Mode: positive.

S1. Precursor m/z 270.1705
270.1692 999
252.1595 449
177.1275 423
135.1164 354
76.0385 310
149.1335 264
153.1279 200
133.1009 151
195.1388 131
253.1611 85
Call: C14H24NO4+; most likely C14H23NO4 as [M+H]+. No structure assigned. Class: Carboxylic acids and derivatives. Confidence 0.86. Eluted at 4.5 min.
Annotated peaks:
- m/z 76.0385 C2H6NO2+
- m/z 133.1009 C10H13+
- m/z 135.1164 C10H15+
- m/z 149.1335 C11H17+
- m/z 153.1279 C10H17O+
- m/z 177.1275 C12H17O+ (C2H7NO3 lost)
- m/z 195.1388 C12H19O2+ (C2H5NO2 lost)
- m/z 252.1595 C14H22NO3+ (H2O lost)
- m/z 270.1692 C14H24NO4+ (precursor)

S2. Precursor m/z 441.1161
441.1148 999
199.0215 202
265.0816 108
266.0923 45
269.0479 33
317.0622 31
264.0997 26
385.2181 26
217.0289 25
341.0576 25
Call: Composition C21H22NaO9+; not identified further. Confidence 0.91. Eluted at 4.4 min.
Annotated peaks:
- m/z 199.0215 C6H8NaO6+
- m/z 317.0622 C14H14NaO7+
- m/z 441.1148 C21H22NaO9+ (precursor)

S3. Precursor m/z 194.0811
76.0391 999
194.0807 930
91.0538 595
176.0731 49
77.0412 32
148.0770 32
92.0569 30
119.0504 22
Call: [M+H]+ of Phenylacetylglycine (C10H11NO3); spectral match. O=C(O)CNC(=O)Cc1ccccc1. Class: Organic acids and derivatives > Carboxylic acids and derivatives. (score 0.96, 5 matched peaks). Eluted at 3.2 min.
Annotated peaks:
- m/z 76.0391 C2H6NO2+
- m/z 91.0538 C7H7+ benzyl/tropylium
- m/z 194.0807 C10H12NO3+ (precursor)

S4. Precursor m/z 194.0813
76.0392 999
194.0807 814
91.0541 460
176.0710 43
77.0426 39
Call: [M+H]+ of Phenylacetylglycine (C10H11NO3); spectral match. O=C(Cc1ccccc1)NCC(=O)O. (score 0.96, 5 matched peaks). Eluted at 3.2 min.
Annotated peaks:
- m/z 76.0392 C2H6NO2+
- m/z 91.0541 C7H7+ benzyl/tropylium
- m/z 176.0710 C10H10NO2+ (H2O lost)
- m/z 194.0807 C10H12NO3+ (precursor)

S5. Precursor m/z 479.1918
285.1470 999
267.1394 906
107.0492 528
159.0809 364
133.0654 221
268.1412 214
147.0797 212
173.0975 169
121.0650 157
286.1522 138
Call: C24H31O10+; most likely C24H30O10 as [M+H]+. No structure assigned. Confidence 0.93. Eluted at 4.3 min.
Annotated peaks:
- m/z 107.0492 C7H7O+
- m/z 121.0650 C8H9O+
- m/z 133.0654 C9H9O+
- m/z 147.0797 C10H11O+
- m/z 159.0809 C11H11O+
- m/z 173.0975 C12H13O+
- m/z 267.1394 C18H19O2+
- m/z 285.1470 C18H21O3+
Structure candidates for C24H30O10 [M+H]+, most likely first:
- 15% Enterodiol glucuronide, O=C(O)C1OC(Oc2cccc(CC(CO)C(CO)Cc3cccc(O)c3)c2)C(O)C(O)C1O
- 85% none of these

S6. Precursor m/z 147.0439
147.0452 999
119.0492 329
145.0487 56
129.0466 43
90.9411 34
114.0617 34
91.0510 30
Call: Composition C9H7O2+; not identified further. Confidence 0.99. Eluted at 3.3 min.
Annotated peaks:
- m/z 119.0492 C8H7O+ (CO lost)
- m/z 147.0452 C9H7O2+ (precursor)

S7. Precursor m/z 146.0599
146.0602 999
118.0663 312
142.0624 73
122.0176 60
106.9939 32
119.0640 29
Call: Composition C9H8NO+; not identified further. Confidence 1.00. Eluted at 4.0 min.
Annotated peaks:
- m/z 118.0663 C8H8N+ (CO lost)
- m/z 146.0602 C9H8NO+ (precursor)

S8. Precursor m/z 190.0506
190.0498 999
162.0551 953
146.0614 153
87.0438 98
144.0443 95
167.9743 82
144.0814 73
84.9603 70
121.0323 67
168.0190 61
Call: C10H8NO3+; most likely C10H7NO3 as [M+H]+. No structure assigned. Class: Quinolines and derivatives. Confidence 0.94. Eluted at 2.8 min.
Annotated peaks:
- m/z 144.0443 C9H6NO+ (CH2O2 lost)
- m/z 146.0614 C9H8NO+ (CO2 lost)
- m/z 162.0551 C9H8NO2+ (CO lost)
- m/z 190.0498 C10H8NO3+ (precursor)

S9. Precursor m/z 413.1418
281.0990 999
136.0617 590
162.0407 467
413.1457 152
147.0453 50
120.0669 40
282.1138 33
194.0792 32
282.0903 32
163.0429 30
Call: N6-Threonylcarbamoyladenosine, CC(O)C(NC(=O)Nc1ncnc2c1ncn2C1OC(CO)C(O)C1O)C(=O)O or a close isomer (C15H20N6O8, [M+H]+). Class: Purine nucleosides. Confidence 0.90. Eluted at 3.2 min.
Annotated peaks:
- m/z 120.0669 C4H10NO3+
- m/z 147.0453 C9H7O2+
- m/z 413.1457 C15H21N6O8+ (precursor)
Structure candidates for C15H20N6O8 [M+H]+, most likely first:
- 36% N6-Threonylcarbamoyladenosine, CC(O)C(NC(=O)Nc1ncnc2c1ncn2C1OC(CO)C(O)C1O)C(=O)O
- 64% none of these

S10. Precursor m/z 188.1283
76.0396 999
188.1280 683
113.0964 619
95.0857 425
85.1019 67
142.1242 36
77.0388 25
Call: C9H18NO3+; most likely C9H17NO3 as [M+H]+. No structure assigned. Class: Carboxylic acids and derivatives. Confidence 0.98. Eluted at 4.4 min.
Annotated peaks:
- m/z 76.0396 C2H6NO2+
- m/z 85.1019 C6H13+
- m/z 95.0857 C7H11+ (C2H7NO3 lost)
- m/z 113.0964 C7H13O+ (C2H5NO2 lost)
- m/z 188.1280 C9H18NO3+ (precursor)
Structure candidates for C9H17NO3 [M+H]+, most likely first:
- 8% N-Heptanoylglycine, CCCCCCC(=O)NCC(=O)O
- 3% 4-methylhexanoylglycine, CCC(C)CCC(=O)NCC(=O)O
- 89% none of these

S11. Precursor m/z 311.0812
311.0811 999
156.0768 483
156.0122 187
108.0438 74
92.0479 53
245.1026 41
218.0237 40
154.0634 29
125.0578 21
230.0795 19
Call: Sulfadimethoxine, COc1cc(NS(=O)(=O)c2ccc(N)cc2)nc(OC)n1 or a close isomer (C12H14N4O4S, [M+H]+). Class: Benzene and substituted derivatives. Confidence 0.96. Eluted at 4.7 min.
Annotated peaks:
- m/z 108.0438 C6H6NO+
- m/z 156.0122 C6H6NO2S+
- m/z 156.0768 C6H10N3O2+
- m/z 218.0237 C6H8N3O4S+ (C6H7N lost)
- m/z 245.1026 C12H13N4O2+ (H2O2S lost)
- m/z 311.0811 C12H15N4O4S+ (precursor)
Structure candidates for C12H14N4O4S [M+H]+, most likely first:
- 38% Sulfadimethoxine, COc1cc(NS(=O)(=O)c2ccc(N)cc2)nc(OC)n1
- 9% sulphamoprine, COc1cc(OC)nc(NS(=O)(=O)c2ccc(N)cc2)n1
- 5% Sulfadoxine, COc1ncnc(NS(=O)(=O)c2ccc(N)cc2)c1OC
- 48% none of these

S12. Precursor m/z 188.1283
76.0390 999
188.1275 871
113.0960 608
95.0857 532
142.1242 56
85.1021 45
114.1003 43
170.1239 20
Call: C9H18NO3+; most likely C9H17NO3 as [M+H]+. No structure assigned. Class: Carboxylic acids and derivatives. Confidence 0.98. Eluted at 4.4 min.
Annotated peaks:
- m/z 76.0390 C2H6NO2+
- m/z 85.1021 C6H13+
- m/z 95.0857 C7H11+ (C2H7NO3 lost)
- m/z 113.0960 C7H13O+ (C2H5NO2 lost)
- m/z 142.1242 C8H16NO+ (CH2O2 lost)
- m/z 188.1275 C9H18NO3+ (precursor)
Structure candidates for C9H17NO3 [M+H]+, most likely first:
- 8% N-Heptanoylglycine, CCCCCCC(=O)NCC(=O)O
- 3% 4-methylhexanoylglycine, CCC(C)CCC(=O)NCC(=O)O
- 89% none of these

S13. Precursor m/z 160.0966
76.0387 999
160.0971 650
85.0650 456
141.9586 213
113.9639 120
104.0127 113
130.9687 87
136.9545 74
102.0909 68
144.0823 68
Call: C7H14NO3+; most likely C7H13NO3 as [M+H]+. No structure assigned. Class: Carboxylic acids and derivatives. Confidence 0.97. Eluted at 1.8 min.
Annotated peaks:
- m/z 76.0387 C2H6NO2+ (C5H8O lost)
- m/z 85.0650 C5H9O+ (C2H5NO2 lost)
- m/z 102.0909 C5H12NO+ (C2H2O2 lost)
- m/z 160.0971 C7H14NO3+ (precursor)
Structure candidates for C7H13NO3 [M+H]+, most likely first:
- 7% Gly-C5:0, CCCCC(=O)NCC(=O)O
- 7% Isovalerylglycine, CC(C)CC(=O)NCC(=O)O
- 86% none of these

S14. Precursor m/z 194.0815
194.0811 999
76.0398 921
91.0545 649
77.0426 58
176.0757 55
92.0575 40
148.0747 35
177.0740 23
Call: Phenylacetylglycine, C10H11NO3, [M+H]+, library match (level 2). SMILES O=C(O)CNC(=O)Cc1ccccc1. Compound class: Organic acids and derivatives / Carboxylic acids and derivatives. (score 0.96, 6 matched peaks). Eluted at 3.2 min.
Annotated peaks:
- m/z 76.0398 C2H6NO2+
- m/z 91.0545 C7H7+ benzyl/tropylium
- m/z 194.0811 C10H12NO3+ (precursor)

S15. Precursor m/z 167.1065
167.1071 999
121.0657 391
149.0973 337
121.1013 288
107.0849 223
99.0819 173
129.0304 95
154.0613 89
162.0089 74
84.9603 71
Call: C10H15O2+; most likely C10H14O2 as [M+H]+. No structure assigned. Confidence 0.91. Eluted at 3.8 min.
Annotated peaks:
- m/z 99.0819 C6H11O+ (C4H4O lost)
- m/z 107.0849 C8H11+ (C2H4O2 lost)
- m/z 121.0657 C8H9O+ (C2H6O lost)
- m/z 121.1013 C9H13+ (CH2O2 lost)
- m/z 149.0973 C10H13O+ (H2O lost)
- m/z 167.1071 C10H15O2+ (precursor)
Structure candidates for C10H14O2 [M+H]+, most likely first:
- 23% C=C(C)C1CC(=O)C2(C)OC2C1
- 15% 7-hydroxy-3-methyl-2,3,4,5,6,7-hexahydroinden-1-one, CC1CC(=O)C2=C1CCCC2O
- 10% 4-hydroxy-3-methyl-2,3,4,5,6,7-hexahydroinden-1-one, CC1CC(=O)C2=C1C(O)CCC2
- 52% none of these

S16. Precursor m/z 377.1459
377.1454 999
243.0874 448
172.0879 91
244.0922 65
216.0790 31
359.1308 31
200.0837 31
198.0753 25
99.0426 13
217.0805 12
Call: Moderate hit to Riboflavin, Cc1cc2nc3c(=O)[nH]c(=O)nc-3n(CC(O)C(O)C(O)CO)c2cc1C; C17H20N4O6 as [M+H]+. The formula is firmer than the structure. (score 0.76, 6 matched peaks). Eluted at 3.7 min.
Annotated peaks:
- m/z 172.0879 C10H10N3+
- m/z 377.1454 C17H21N4O6+ (precursor)

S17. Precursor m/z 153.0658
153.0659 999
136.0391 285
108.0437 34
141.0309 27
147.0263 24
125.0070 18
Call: C7H9N2O2+; most likely C7H8N2O2 as [M+H]+. No structure assigned. Confidence 0.98. Eluted at 0.4 min.
Annotated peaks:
- m/z 108.0437 C6H6NO+ (CH3NO lost)
- m/z 136.0391 C7H6NO2+ (NH3 lost)
- m/z 153.0659 C7H9N2O2+ (precursor)
Structure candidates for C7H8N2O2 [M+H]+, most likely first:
- 49% N1-Methyl-4-pyridone-3-carboxamide, Cn1ccc(=O)c(C(N)=O)c1
- 5% 2-(4-methyl-5-oxopyrrol-2-ylidene)acetamide, CC1=CC(=CC(N)=O)NC1=O
- 46% none of these

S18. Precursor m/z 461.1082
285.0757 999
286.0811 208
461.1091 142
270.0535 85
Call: C22H21O11+; most likely C22H20O11 as [M+H]+. No structure assigned. Confidence 0.98. Eluted at 3.9 min.
Annotated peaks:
- m/z 285.0757 C16H13O5+
- m/z 461.1091 C22H21O11+ (precursor)

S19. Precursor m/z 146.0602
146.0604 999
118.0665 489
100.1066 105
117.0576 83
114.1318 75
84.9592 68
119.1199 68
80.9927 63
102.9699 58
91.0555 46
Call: Composition C9H8NO+; not identified further. Confidence 1.00. Eluted at 4.1 min.
Annotated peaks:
- m/z 91.0555 C7H7+ (C2HNO lost)
- m/z 118.0665 C8H8N+ (CO lost)
- m/z 146.0604 C9H8NO+ (precursor)

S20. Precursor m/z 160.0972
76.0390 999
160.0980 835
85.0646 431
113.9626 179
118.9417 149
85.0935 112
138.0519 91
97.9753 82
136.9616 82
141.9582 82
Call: C7H14NO3+; most likely C7H13NO3 as [M+H]+. No structure assigned. Class: Carboxylic acids and derivatives. Confidence 0.95. Eluted at 1.7 min.
Annotated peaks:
- m/z 76.0390 C2H6NO2+ (C5H8O lost)
- m/z 85.0646 C5H9O+ (C2H5NO2 lost)
- m/z 160.0980 C7H14NO3+ (precursor)
Structure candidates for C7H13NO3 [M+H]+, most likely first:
- 7% Gly-C5:0, CCCCC(=O)NCC(=O)O
- 7% Isovalerylglycine, CC(C)CC(=O)NCC(=O)O
- 86% none of these

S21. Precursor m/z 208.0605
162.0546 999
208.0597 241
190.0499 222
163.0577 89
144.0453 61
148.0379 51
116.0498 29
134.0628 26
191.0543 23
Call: Composition C10H10NO4+; not identified further. Confidence 1.00. Eluted at 3.1 min.
Annotated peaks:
- m/z 144.0453 C9H6NO+ (CH2O2 + H2O lost)
- m/z 162.0546 C9H8NO2+ (CH2O2 lost)
- m/z 190.0499 C10H8NO3+ (H2O lost)
- m/z 208.0597 C10H10NO4+ (precursor)

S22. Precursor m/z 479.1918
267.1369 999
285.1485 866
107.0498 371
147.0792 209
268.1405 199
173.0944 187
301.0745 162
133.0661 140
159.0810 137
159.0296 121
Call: Composition C24H31O10+; not identified further. Confidence 0.95. Eluted at 4.3 min.
Annotated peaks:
- m/z 107.0498 C7H7O+
- m/z 133.0661 C9H9O+
- m/z 159.0296 C6H7O5+
- m/z 159.0810 C11H11O+
- m/z 267.1369 C18H19O2+
- m/z 285.1485 C18H21O3+

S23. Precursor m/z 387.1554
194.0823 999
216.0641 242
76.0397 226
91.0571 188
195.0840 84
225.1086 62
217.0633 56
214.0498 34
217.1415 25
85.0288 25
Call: Composition C20H23N2O6+; not identified further. Confidence 0.99. Eluted at 3.2 min.
Annotated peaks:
- m/z 76.0397 C2H6NO2+
- m/z 194.0823 C10H12NO3+

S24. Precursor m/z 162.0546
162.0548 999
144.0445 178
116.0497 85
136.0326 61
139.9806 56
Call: Composition C9H8NO2+; not identified further. Possibly formed in the source. Confidence 1.00. Eluted at 3.1 min.
Annotated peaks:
- m/z 116.0497 C8H6N+ (CH2O2 lost)
- m/z 144.0445 C9H6NO+ (H2O lost)
- m/z 162.0548 C9H8NO2+ (precursor)

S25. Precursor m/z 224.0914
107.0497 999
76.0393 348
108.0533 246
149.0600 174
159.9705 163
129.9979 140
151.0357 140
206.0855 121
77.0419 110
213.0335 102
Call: C11H14NO4+; most likely C11H13NO4 as [M+H]+. No structure assigned. Confidence 0.94. Eluted at 2.9 min.
Annotated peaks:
- m/z 76.0393 C2H6NO2+
- m/z 107.0497 C7H7O+
- m/z 149.0600 C9H9O2+ (C2H5NO2 lost)
Structure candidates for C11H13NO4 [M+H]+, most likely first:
- 46% 2-[3-(4-hydroxyphenyl)propanoylamino]acetic acid, O=C(O)CNC(=O)CCc1ccc(O)cc1
- 54% none of these

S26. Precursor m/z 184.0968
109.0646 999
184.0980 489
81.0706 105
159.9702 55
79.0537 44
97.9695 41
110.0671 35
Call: Composition C9H14NO3+; not identified further. Class: Carboxylic acids and derivatives. Confidence 0.99. Eluted at 3.6 min.
Annotated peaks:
- m/z 79.0537 C6H7+
- m/z 81.0706 C6H9+
- m/z 109.0646 C7H9O+ (C2H5NO2 lost)
- m/z 184.0980 C9H14NO3+ (precursor)

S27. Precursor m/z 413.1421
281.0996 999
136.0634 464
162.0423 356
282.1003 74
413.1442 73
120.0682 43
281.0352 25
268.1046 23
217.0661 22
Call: [M+H]+ of C15H20N6O8. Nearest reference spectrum N6-Threonylcarbamoyladenosine, CC(O)C(NC(=O)Nc1ncnc2c1ncn2C1OC(CO)C(O)C1O)C(=O)O; the fit is partial, so an isomer is as likely. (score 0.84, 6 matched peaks). Eluted at 3.2 min.
Annotated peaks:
- m/z 162.0423 C6H4N5O+
- m/z 281.0996 C10H13N6O4+
- m/z 413.1442 C15H21N6O8+ (precursor)

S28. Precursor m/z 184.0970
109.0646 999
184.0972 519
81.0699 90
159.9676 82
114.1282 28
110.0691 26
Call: Composition C9H14NO3+; not identified further. Class: Carboxylic acids and derivatives. Confidence 0.99. Eluted at 3.6 min.
Annotated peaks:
- m/z 81.0699 C6H9+
- m/z 109.0646 C7H9O+ (C2H5NO2 lost)
- m/z 184.0972 C9H14NO3+ (precursor)

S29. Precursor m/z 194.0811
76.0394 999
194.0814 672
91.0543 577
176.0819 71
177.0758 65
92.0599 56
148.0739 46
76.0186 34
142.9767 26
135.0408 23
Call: Composition C10H12NO3+; not identified further. Class: Carboxylic acids and derivatives. Possibly formed in the source. Confidence 1.00. Eluted at 3.2 min.
Annotated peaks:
- m/z 76.0394 C2H6NO2+
- m/z 91.0543 C7H7+
- m/z 194.0814 C10H12NO3+ (precursor)

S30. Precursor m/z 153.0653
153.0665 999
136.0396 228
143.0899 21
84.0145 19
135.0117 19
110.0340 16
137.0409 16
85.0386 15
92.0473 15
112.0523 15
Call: C7H9N2O2+; most likely C7H8N2O2 as [M+H]+. No structure assigned. Confidence 0.93. Eluted at 0.4 min.
Annotated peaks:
- m/z 85.0386 C3H5N2O+ (C4H4O lost)
- m/z 136.0396 C7H6NO2+ (NH3 lost)
- m/z 153.0665 C7H9N2O2+ (precursor)
Structure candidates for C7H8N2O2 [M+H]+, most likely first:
- 44% N1-Methyl-4-pyridone-3-carboxamide, Cn1ccc(=O)c(C(N)=O)c1
- 56% none of these

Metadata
Source: Mus musculus
Acquired on: Bruker impact HD (Q-TOF)
Time: embryonic day 17.5
Material: urine
Project: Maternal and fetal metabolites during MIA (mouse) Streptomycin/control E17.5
